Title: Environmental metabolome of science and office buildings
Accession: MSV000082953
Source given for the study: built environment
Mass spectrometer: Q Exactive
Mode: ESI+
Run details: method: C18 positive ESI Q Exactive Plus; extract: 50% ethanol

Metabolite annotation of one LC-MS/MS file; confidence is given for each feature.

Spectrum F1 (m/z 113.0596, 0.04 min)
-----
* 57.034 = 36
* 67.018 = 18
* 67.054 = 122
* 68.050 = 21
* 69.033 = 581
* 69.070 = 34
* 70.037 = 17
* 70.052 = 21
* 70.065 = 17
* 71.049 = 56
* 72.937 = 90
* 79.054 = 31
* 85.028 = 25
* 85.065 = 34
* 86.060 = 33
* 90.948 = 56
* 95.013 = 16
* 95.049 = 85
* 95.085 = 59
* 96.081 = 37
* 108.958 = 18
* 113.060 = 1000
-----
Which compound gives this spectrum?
The ion is C6H9O2+. Confidence 1.00.
Chance of each structure for C6H10O3 [M+H-H2O]+: (Hydroxyethyl)methacrylate, C=C(C)C(=O)OCCO, p=0.14; not listed, p=0.86

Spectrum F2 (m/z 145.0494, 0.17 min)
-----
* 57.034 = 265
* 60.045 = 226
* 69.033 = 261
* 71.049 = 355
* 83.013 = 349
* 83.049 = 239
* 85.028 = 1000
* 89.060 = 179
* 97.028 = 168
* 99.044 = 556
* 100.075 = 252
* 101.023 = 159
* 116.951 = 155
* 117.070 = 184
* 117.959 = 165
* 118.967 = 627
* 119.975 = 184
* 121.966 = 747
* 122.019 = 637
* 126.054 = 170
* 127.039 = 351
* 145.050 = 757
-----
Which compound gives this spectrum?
The ion is C6H9O4+. Confidence 1.00.

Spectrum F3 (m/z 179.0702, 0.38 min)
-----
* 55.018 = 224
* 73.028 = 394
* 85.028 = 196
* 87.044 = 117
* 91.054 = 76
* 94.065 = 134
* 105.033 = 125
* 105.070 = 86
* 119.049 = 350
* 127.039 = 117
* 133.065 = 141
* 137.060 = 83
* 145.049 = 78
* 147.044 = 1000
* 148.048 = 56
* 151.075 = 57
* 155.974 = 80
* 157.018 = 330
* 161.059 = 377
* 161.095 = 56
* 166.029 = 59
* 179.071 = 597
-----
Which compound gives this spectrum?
The ion is C10H11O3+. Confidence 1.00.

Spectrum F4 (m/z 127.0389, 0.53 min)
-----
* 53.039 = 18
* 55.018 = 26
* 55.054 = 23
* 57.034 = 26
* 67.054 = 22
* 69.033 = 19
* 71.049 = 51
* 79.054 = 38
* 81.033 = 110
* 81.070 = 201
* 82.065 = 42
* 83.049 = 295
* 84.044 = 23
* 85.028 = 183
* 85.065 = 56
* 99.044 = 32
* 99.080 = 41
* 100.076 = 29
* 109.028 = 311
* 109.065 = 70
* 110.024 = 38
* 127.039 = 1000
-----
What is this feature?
The ion is C6H7O3+. Confidence 1.00.

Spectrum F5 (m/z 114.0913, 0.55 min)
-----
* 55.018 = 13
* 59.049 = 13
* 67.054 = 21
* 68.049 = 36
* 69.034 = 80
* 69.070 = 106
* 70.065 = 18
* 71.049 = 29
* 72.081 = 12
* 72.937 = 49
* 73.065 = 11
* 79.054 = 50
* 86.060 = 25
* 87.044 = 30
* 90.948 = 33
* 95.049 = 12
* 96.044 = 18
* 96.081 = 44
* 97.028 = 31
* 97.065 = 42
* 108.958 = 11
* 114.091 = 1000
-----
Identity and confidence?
The ion is C6H12NO+. Confidence 1.00.
